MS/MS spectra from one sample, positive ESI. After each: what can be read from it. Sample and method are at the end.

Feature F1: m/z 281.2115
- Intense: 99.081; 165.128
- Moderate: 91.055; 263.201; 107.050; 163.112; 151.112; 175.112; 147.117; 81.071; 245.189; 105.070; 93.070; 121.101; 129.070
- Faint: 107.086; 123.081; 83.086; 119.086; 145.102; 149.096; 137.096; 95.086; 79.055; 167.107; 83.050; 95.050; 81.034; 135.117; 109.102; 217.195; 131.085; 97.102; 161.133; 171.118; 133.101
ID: Ion formula C17H29O3+; adduct and structure open. RT = 359 s.
Annotated peaks: 79.055 = C6H7+; 81.034 = C5H5O+; 81.071 = C6H9+; 83.050 = C5H7O+; 83.086 = C6H11+; 91.055 = C7H7+; 93.070 = C7H9+; 95.050 = C6H7O+; 95.086 = C7H11+; 99.081 = C6H11O+; 105.070 = C8H9+; 107.050 = C7H7O+; 107.086 = C8H11+; 119.086 = C9H11+; 121.101 = C9H13+; 123.081 = C8H11O+; 129.070 = C10H9+; 135.117 = C10H15+; 137.096 = C9H13O+; 145.102 = C11H13+; 147.117 = C11H15+; 149.096 = C10H13O+; 151.112 = C10H15O+; 163.112 = C11H15O+; 165.128 = C11H17O+; 167.107 = C10H15O2+; 263.201 = C17H27O2+ loss of H2O

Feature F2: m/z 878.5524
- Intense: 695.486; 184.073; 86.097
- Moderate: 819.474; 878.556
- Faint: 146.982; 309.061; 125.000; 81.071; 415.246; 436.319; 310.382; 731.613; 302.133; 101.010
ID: Likely formula C46H82NO11P ([M+Na]+, ion C46H82NNaO11P+). Class: Glycerophospholipids. RT = 413 s.
Annotated peaks: 86.097 = C5H12N+; 146.982 = C2H5NaO4P+; 695.486 = C34H73NaO10P+; 878.556 = C46H82NNaO11P+ precursor

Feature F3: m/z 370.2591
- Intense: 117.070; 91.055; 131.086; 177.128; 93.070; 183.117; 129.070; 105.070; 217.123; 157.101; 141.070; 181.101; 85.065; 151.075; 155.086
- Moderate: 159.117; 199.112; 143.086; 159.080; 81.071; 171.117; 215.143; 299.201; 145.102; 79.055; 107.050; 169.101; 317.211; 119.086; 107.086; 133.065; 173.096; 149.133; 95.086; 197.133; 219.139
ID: Likely formula C20H32O5 ([M+NH4]+, ion C20H36NO5+). RT = 264 s.
Annotated peaks: 79.055 = C6H7+; 81.071 = C6H9+; 85.065 = C5H9O+; 91.055 = C7H7+; 93.070 = C7H9+; 95.086 = C7H11+; 105.070 = C8H9+; 107.050 = C7H7O+; 107.086 = C8H11+; 117.070 = C9H9+; 119.086 = C9H11+; 129.070 = C10H9+; 131.086 = C10H11+; 133.065 = C9H9O+; 141.070 = C11H9+; 143.086 = C11H11+; 145.102 = C11H13+; 149.133 = C11H17+; 151.075 = C9H11O2+; 155.086 = C12H11+; 157.101 = C12H13+; 159.080 = C11H11O+; 159.117 = C12H15+; 169.101 = C13H13+; 171.117 = C13H15+; 173.096 = C12H13O+; 177.128 = C12H17O+; 181.101 = C14H13+; 183.117 = C14H15+; 197.133 = C15H17+; 199.112 = C14H15O+; 299.201 = C20H27O2+ loss of H9NO3

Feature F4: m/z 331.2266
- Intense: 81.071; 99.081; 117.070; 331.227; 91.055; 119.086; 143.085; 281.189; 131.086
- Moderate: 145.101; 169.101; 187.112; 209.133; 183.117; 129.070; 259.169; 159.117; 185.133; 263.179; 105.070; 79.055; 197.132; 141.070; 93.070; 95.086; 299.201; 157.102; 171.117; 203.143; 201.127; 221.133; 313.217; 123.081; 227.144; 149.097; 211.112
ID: Ion formula C21H31O3+; adduct and structure open. RT = 275 s.
Annotated peaks: 79.055 = C6H7+; 81.071 = C6H9+; 91.055 = C7H7+; 93.070 = C7H9+; 95.086 = C7H11+; 99.081 = C6H11O+; 105.070 = C8H9+; 117.070 = C9H9+; 119.086 = C9H11+; 123.081 = C8H11O+; 129.070 = C10H9+; 131.086 = C10H11+; 141.070 = C11H9+; 143.085 = C11H11+; 145.101 = C11H13+; 149.097 = C10H13O+; 157.102 = C12H13+; 159.117 = C12H15+; 169.101 = C13H13+; 171.117 = C13H15+; 183.117 = C14H15+; 185.133 = C14H17+; 187.112 = C13H15O+; 197.132 = C15H17+; 201.127 = C14H17O+; 203.143 = C14H19O+; 227.144 = C16H19O+; 259.169 = C17H23O2+ loss of C4H8O; 299.201 = C20H27O2+ loss of CH4O; 313.217 = C21H29O2+ loss of H2O; 331.227 = C21H31O3+ precursor

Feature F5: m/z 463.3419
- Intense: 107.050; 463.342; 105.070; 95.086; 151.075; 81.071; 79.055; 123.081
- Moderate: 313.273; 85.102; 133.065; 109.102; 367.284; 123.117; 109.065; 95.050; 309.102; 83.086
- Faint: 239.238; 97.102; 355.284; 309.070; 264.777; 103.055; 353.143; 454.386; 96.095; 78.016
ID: Ion formula C28H47O5+; adduct and structure open. RT = 465 s.
Annotated peaks: 79.055 = C6H7+; 81.071 = C6H9+; 83.086 = C6H11+; 85.102 = C6H13+; 95.050 = C6H7O+; 95.086 = C7H11+; 97.102 = C7H13+; 103.055 = C8H7+; 105.070 = C8H9+; 107.050 = C7H7O+; 109.065 = C7H9O+; 109.102 = C8H13+; 123.081 = C8H11O+; 123.117 = C9H15+; 133.065 = C9H9O+; 151.075 = C9H11O2+; 239.238 = C16H31O+; 355.284 = C21H39O4+; 463.342 = C28H47O5+ precursor

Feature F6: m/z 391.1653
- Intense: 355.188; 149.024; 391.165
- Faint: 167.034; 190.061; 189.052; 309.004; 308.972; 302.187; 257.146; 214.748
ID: Likely formula C20H29ClO4 ([M+Na]+, ion C20H29ClNaO4+). RT = 320 s.
Annotated peaks: 149.024 = C8H5O3+; 167.034 = C8H7O4+; 355.188 = C20H28NaO4+ loss of HCl; 391.165 = C20H29ClNaO4+ precursor

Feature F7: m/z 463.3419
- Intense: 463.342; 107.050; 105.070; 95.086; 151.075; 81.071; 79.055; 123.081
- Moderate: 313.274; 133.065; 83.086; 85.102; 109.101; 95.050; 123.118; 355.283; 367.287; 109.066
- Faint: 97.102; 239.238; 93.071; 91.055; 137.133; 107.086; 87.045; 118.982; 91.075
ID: Ion formula C28H47O5+; adduct and structure open. RT = 393 s.
Annotated peaks: 79.055 = C6H7+; 81.071 = C6H9+; 83.086 = C6H11+; 85.102 = C6H13+; 91.055 = C7H7+; 93.071 = C7H9+; 95.050 = C6H7O+; 95.086 = C7H11+; 97.102 = C7H13+; 105.070 = C8H9+; 107.050 = C7H7O+; 107.086 = C8H11+; 109.066 = C7H9O+; 109.101 = C8H13+; 123.081 = C8H11O+; 123.118 = C9H15+; 133.065 = C9H9O+; 137.133 = C10H17+; 151.075 = C9H11O2+; 239.238 = C16H31O+; 367.287 = C22H39O4+ loss of C6H8O; 463.342 = C28H47O5+ precursor

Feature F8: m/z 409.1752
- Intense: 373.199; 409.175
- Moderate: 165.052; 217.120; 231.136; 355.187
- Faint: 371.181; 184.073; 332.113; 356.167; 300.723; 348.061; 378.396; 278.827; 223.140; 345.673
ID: Likely formula C20H31ClO5 ([M+Na]+, ion C20H31ClNaO5+). RT = 299 s.
Annotated peaks: 165.052 = C7H10NaO3+; 217.120 = C12H18NaO2+; 231.136 = C13H20NaO2+; 373.199 = C20H30NaO5+ loss of HCl; 409.175 = C20H31ClNaO5+ precursor

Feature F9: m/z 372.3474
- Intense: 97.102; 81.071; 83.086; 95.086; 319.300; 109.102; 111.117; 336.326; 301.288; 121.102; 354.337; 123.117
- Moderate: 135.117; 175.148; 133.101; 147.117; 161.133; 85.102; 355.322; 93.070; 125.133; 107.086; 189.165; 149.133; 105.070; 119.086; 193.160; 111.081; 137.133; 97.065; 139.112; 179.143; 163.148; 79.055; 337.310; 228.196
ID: Ion formula C22H46NO3+; adduct and structure open. RT = 374 s.
Annotated peaks: 79.055 = C6H7+; 81.071 = C6H9+; 83.086 = C6H11+; 85.102 = C6H13+; 93.070 = C7H9+; 95.086 = C7H11+; 97.065 = C6H9O+; 97.102 = C7H13+; 105.070 = C8H9+; 107.086 = C8H11+; 109.102 = C8H13+; 111.081 = C7H11O+; 111.117 = C8H15+; 119.086 = C9H11+; 121.102 = C9H13+; 123.117 = C9H15+; 125.133 = C9H17+; 133.101 = C10H13+; 135.117 = C10H15+; 137.133 = C10H17+; 139.112 = C9H15O+; 147.117 = C11H15+; 149.133 = C11H17+; 161.133 = C12H17+; 163.148 = C12H19+; 175.148 = C13H19+; 179.143 = C12H19O+; 189.165 = C14H21+; 193.160 = C13H21O+; 228.196 = C13H26NO2+; 354.337 = C22H44NO2+ loss of H2O; 355.322 = C22H43O3+ loss of NH3

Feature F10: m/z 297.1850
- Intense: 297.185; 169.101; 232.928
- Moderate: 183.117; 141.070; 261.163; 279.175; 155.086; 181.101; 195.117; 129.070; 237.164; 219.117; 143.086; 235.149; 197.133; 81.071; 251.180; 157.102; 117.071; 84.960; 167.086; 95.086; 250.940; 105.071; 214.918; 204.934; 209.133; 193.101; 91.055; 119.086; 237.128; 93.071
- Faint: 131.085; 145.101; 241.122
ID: Ion formula C20H25O2+; adduct and structure open. RT = 268 s.
Annotated peaks: 81.071 = C6H9+; 91.055 = C7H7+; 93.071 = C7H9+; 95.086 = C7H11+; 105.071 = C8H9+; 117.071 = C9H9+; 119.086 = C9H11+; 129.070 = C10H9+; 131.085 = C10H11+; 141.070 = C11H9+; 143.086 = C11H11+; 145.101 = C11H13+; 155.086 = C12H11+; 157.102 = C12H13+; 167.086 = C13H11+; 169.101 = C13H13+; 183.117 = C14H15+; 193.101 = C15H13+; 195.117 = C15H15+; 197.133 = C15H17+; 209.133 = C16H17+ loss of C4H8O2; 219.117 = C17H15+ loss of C3H10O2; 235.149 = C18H19+ loss of C2H6O2; 237.128 = C17H17O+ loss of C3H8O; 237.164 = C18H21+ loss of C2H4O2; 251.180 = C19H23+ loss of CH2O2; 279.175 = C20H23O+ loss of H2O; 297.185 = C20H25O2+ precursor

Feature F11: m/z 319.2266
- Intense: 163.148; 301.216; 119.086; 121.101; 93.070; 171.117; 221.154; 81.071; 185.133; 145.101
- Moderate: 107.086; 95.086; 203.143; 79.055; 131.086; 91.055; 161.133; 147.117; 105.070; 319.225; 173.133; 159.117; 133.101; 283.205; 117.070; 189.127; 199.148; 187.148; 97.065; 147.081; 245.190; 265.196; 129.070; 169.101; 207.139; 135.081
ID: Ion formula C20H31O3+; adduct and structure open. RT = 298 s.
Annotated peaks: 79.055 = C6H7+; 81.071 = C6H9+; 91.055 = C7H7+; 93.070 = C7H9+; 95.086 = C7H11+; 97.065 = C6H9O+; 105.070 = C8H9+; 107.086 = C8H11+; 117.070 = C9H9+; 119.086 = C9H11+; 121.101 = C9H13+; 129.070 = C10H9+; 131.086 = C10H11+; 133.101 = C10H13+; 135.081 = C9H11O+; 145.101 = C11H13+; 147.081 = C10H11O+; 147.117 = C11H15+; 159.117 = C12H15+; 161.133 = C12H17+; 163.148 = C12H19+; 169.101 = C13H13+; 171.117 = C13H15+; 173.133 = C13H17+; 185.133 = C14H17+; 187.148 = C14H19+; 189.127 = C13H17O+; 199.148 = C15H19+; 203.143 = C14H19O+; 207.139 = C13H19O2+; 221.154 = C14H21O2+ loss of C6H10O; 245.190 = C17H25O+ loss of C3H6O2; 265.196 = C20H25+ loss of 3 H2O; 319.225 = C20H31O3+ precursor

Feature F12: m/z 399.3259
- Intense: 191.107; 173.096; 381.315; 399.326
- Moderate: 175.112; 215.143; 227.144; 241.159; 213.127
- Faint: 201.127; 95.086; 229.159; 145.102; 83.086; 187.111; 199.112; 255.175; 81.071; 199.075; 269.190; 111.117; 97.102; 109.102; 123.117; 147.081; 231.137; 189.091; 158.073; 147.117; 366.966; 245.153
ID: Likely formula C27H42O2 ([M+H]+, ion C27H43O2+). Class: Steroids and steroid derivatives. RT = 565 s.
Chance of each structure for C27H42O2 [M+H]+: CC(C)CCCC(C)C1CCC2C3=C(CCC21C)C1(C)CCC(O)CC1=CC3=O (0.44); CC1=C(C=CC2=CCCC3(C)C2CCC3C(C)CCCC(C)C)CC(O)CC1=O (0.06); none of these (0.50)
Annotated peaks: 83.086 = C6H11+; 95.086 = C7H11+; 145.102 = C11H13+; 173.096 = C12H13O+; 175.112 = C12H15O+; 191.107 = C12H15O2+; 201.127 = C14H17O+; 213.127 = C15H17O+; 215.143 = C15H19O+; 227.144 = C16H19O+; 241.159 = C17H21O+; 399.326 = C27H43O2+ precursor

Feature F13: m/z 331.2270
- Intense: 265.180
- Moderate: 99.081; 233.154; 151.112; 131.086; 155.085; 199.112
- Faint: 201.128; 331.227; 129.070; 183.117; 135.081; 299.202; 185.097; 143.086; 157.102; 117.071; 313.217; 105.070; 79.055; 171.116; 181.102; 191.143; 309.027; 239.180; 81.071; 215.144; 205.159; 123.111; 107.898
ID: Ion formula C21H31O3+; adduct and structure open. RT = 363 s.
Annotated peaks: 99.081 = C6H11O+; 117.071 = C9H9+; 129.070 = C10H9+; 131.086 = C10H11+; 135.081 = C9H11O+; 143.086 = C11H11+; 151.112 = C10H15O+; 155.085 = C12H11+; 157.102 = C12H13+; 183.117 = C14H15+; 185.097 = C13H13O+; 199.112 = C14H15O+; 201.128 = C14H17O+; 233.154 = C15H21O2+ loss of C6H10O; 265.180 = C16H25O3+ loss of C5H6; 299.202 = C20H27O2+ loss of CH4O; 331.227 = C21H31O3+ precursor

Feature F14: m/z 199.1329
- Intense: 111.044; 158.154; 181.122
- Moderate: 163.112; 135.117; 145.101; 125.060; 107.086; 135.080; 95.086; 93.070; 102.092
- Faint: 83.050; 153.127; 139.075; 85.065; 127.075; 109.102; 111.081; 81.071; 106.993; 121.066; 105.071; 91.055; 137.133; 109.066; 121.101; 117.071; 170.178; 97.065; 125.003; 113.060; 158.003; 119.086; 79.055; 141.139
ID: Likely formula C11H18O3 ([M+H]+, ion C11H19O3+). RT = 283 s.
Annotated peaks: 83.050 = C5H7O+; 85.065 = C5H9O+; 93.070 = C7H9+; 95.086 = C7H11+; 107.086 = C8H11+ loss of C3H8O3; 111.044 = C6H7O2+ loss of C5H12O; 125.060 = C7H9O2+ loss of C4H10O; 135.080 = C9H11O+ loss of C2H8O2; 135.117 = C10H15+ loss of CH2O2 + H2O; 139.075 = C8H11O2+ loss of C3H8O; 145.101 = C11H13+ loss of 3 H2O; 153.127 = C10H17O+ loss of CH2O2; 163.112 = C11H15O+ loss of 2 H2O; 181.122 = C11H17O2+ loss of H2O

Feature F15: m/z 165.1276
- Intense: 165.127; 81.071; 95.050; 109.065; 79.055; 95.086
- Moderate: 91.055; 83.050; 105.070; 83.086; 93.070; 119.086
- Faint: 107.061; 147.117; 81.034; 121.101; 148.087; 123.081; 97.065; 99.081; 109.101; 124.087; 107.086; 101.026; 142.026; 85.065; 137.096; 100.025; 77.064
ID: Ion formula C11H17O+; adduct and structure open. RT = 274 s.
Annotated peaks: 79.055 = C6H7+ loss of C5H10O; 81.034 = C5H5O+ loss of C6H12; 81.071 = C6H9+ loss of C5H8O; 83.050 = C5H7O+ loss of C6H10; 83.086 = C6H11+ loss of C5H6O; 91.055 = C7H7+ loss of C4H10O; 93.070 = C7H9+ loss of C4H8O; 95.050 = C6H7O+ loss of C5H10; 95.086 = C7H11+ loss of C4H6O; 97.065 = C6H9O+ loss of C5H8; 99.081 = C6H11O+ loss of C5H6; 105.070 = C8H9+ loss of C3H8O; 107.086 = C8H11+ loss of C3H6O; 109.065 = C7H9O+ loss of C4H8; 109.101 = C8H13+ loss of C3H4O; 119.086 = C9H11+ loss of C2H6O; 121.101 = C9H13+ loss of C2H4O; 123.081 = C8H11O+ loss of C3H6; 147.117 = C11H15+ loss of H2O; 165.127 = C11H17O+ precursor

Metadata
Species: Stachytarpheta cayennensis
Mass spectrometer: Q Exactive
Extract: methanol-water (4:1)
Latitude and longitude as deposited: 21.64 N, 158.07 W
Method: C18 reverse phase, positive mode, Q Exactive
Material: plant
Project: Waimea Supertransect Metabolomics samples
